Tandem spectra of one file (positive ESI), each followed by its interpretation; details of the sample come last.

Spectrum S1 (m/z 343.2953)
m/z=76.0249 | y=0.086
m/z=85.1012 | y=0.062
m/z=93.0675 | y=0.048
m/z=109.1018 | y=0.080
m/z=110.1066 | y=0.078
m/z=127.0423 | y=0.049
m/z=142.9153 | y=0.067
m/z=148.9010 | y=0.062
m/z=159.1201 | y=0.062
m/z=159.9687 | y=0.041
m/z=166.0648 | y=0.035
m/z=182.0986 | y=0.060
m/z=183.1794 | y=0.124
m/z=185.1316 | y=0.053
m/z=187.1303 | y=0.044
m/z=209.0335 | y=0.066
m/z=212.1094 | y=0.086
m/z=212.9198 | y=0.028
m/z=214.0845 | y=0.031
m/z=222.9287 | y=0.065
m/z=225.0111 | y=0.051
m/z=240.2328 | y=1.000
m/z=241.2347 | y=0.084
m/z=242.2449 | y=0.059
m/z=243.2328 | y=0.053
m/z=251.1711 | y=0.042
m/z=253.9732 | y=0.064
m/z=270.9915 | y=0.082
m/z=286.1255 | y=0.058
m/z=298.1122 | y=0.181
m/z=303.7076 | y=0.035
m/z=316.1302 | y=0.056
The ion is C19H39N2O3+. Confidence 0.99. Eluted at 5.5 min.
Annotated peaks: 243.2328 C15H31O2+ (loss of C4H8N2O) | 240.2328 C15H30NO+ (loss of C4H9NO2) | 185.1316 C14H17+ (loss of C5H22N2O3) | 109.1018 C8H13+ | 85.1012 C6H13+

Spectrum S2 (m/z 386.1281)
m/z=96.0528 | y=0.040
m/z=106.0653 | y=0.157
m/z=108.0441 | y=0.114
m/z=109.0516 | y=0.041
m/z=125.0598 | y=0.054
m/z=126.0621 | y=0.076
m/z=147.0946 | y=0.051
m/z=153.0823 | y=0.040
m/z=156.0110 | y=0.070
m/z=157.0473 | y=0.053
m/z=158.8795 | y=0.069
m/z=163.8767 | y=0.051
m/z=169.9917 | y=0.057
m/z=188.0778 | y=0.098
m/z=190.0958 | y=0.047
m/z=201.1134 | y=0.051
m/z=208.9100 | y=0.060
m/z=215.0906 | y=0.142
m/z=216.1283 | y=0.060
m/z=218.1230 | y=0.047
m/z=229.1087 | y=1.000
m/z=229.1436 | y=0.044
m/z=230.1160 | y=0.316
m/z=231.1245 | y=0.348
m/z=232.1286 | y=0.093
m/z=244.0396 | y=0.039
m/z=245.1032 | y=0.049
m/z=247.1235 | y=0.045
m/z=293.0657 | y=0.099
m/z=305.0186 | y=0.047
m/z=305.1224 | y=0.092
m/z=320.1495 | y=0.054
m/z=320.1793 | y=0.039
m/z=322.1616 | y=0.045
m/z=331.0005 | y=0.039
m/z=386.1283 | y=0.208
Ion C18H20N5O3S+, likely [M+H]+ of C18H19N5O3S; structure open. Confidence 0.93. Eluted at 5.9 min.
Annotated peaks: 386.1283 C18H20N5O3S+ (precursor) | 320.1495 C18H18N5O+ (loss of H2O2S) | 293.0657 C15H9N4O3+ (loss of C3H11NS) | 247.1235 C17H15N2+ (loss of CH5N3O3S) | 245.1032 C12H13N4O2+ (loss of C6H7NOS) | 231.1245 C12H15N4O+ (loss of C6H5NO2S) | 230.1160 C12H14N4O+• | 229.1436 C13H17N4+ (loss of C5H3NO3S) | 229.1087 C12H13N4O+ (loss of C6H7NO2S) | 201.1134 C11H13N4+ (loss of C7H7NO3S) | 188.0778 C5H10N5O3+ (loss of C13H10S) | 169.9917 C6H4NO3S+ | 156.0110 C6H6NO2S+ | 125.0598 C7H9O2+ | 109.0516 C4H5N4+ | 108.0441 C6H6NO+ | 106.0653 C7H8N+
Candidates for C18H19N5O3S [M+H]+, with the chance of each: COc1cc(NS(=O)(=O)c2ccc(N)cc2)nc(N(C)c2ccccc2)n1 (in silico), p=0.10 | not listed, p=0.90

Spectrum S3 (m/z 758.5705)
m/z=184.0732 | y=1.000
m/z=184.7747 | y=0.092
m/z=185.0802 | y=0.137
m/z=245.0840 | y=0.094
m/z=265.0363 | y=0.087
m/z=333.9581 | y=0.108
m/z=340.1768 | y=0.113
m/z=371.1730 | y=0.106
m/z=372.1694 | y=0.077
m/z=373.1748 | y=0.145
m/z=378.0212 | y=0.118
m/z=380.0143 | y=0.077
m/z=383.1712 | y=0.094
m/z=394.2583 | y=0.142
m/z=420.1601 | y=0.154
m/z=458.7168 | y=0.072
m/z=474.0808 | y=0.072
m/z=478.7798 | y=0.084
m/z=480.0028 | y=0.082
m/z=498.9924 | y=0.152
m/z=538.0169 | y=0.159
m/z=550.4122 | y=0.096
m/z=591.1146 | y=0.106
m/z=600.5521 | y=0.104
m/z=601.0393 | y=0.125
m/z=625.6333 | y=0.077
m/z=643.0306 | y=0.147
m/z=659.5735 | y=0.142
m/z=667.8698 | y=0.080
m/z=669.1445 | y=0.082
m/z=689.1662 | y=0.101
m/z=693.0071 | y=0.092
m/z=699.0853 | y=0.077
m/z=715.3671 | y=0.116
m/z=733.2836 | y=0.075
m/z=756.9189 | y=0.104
[M+H]+ of PC 34:2, C42H80NO8P (rule-based lipid annotation). Sum composition; the individual chains are not resolved. Eluted at 6.9 min.
Annotated peaks: 659.5735 C39H80O5P+ (loss of C3HNO3) | 394.2583 C22H36NO5+ | 185.0802 C9H13O4+ | 184.0732 C5H15NO4P+

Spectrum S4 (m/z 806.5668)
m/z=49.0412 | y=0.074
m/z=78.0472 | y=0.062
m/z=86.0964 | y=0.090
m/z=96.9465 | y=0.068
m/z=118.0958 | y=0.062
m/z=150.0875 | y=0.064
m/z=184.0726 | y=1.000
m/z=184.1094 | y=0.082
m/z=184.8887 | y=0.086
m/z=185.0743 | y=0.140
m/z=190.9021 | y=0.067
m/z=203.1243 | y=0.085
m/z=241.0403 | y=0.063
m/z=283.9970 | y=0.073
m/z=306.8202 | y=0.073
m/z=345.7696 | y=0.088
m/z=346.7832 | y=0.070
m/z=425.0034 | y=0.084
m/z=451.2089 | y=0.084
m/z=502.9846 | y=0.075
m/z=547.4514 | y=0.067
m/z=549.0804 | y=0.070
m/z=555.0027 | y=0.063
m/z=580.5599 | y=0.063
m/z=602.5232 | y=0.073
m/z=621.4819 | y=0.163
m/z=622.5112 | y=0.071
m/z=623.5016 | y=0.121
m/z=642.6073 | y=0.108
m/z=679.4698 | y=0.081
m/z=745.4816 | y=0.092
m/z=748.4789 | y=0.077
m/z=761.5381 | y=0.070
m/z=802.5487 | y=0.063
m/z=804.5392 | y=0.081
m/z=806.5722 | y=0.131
Lipid: PC 38:6 (C46H80NO8P, [M+H]+). Eluted at 9.6 min.
Annotated peaks: 806.5722 C46H81NO8P+ (precursor) | 679.4698 C39H68O7P+ (loss of C7H13NO) | 621.4819 C34H70O7P+ (loss of C12H11NO) | 283.9970 C10H7NO7P+ | 184.1094 C6H19NO3P+ | 184.0726 C5H15NO4P+ | 86.0964 C5H12N+

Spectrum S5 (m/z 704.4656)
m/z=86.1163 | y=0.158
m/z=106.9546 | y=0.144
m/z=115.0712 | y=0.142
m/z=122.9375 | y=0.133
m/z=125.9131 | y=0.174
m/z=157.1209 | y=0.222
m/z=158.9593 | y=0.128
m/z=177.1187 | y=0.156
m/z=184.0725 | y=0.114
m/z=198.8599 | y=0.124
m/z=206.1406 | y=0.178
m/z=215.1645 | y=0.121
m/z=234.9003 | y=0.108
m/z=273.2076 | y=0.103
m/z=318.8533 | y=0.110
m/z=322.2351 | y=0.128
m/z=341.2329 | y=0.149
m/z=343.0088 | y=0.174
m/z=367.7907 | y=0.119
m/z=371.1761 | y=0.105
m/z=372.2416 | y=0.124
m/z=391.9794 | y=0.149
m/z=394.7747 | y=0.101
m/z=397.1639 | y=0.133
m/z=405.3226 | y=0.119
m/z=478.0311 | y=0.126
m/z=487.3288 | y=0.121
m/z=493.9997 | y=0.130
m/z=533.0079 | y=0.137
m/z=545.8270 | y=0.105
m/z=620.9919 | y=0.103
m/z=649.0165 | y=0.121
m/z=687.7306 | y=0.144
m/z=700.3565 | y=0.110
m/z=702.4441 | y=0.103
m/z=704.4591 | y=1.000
[M+H]+ of PC O-32:8, C40H66NO7P (rule-based lipid annotation). Eluted at 10.8 min.
Annotated peaks: 704.4591 C40H67NO7P+ (precursor) | 397.1639 C19H28NO6P+• | 371.1761 C22H28O3P+ | 273.2076 C15H29O4+ | 215.1645 C12H23O3+ | 184.0725 C5H15NO4P+

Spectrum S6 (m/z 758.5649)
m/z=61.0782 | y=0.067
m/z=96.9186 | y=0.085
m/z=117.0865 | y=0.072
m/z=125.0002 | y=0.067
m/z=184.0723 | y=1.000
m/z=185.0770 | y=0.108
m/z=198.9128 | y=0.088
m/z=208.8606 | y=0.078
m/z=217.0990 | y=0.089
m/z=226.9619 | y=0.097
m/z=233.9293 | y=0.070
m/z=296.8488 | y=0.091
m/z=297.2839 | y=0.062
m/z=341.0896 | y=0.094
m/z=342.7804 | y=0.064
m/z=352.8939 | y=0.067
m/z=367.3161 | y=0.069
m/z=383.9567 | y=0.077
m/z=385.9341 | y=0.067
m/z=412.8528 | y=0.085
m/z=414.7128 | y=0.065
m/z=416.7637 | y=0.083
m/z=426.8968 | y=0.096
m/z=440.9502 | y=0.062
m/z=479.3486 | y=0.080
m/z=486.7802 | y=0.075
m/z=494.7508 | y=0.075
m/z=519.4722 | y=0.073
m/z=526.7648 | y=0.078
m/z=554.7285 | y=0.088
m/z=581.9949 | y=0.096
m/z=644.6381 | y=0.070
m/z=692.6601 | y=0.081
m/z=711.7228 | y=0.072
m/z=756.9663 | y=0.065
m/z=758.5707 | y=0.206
phosphatidylcholine; PC 34:2; C42H80NO8P; [M+H]+. Eluted at 13.3 min.
Annotated peaks: 758.5707 C42H81NO8P+ (precursor) | 479.3486 C25H52O6P+ | 217.0990 C10H18O3P+ | 184.0723 C5H15NO4P+ | 125.0002 C2H6O4P+

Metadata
Mass spectrometer: maXis
This injection: method: extraction ethanol-water (9:1); C18 positive ESI; run type: pooled QC
Dataset: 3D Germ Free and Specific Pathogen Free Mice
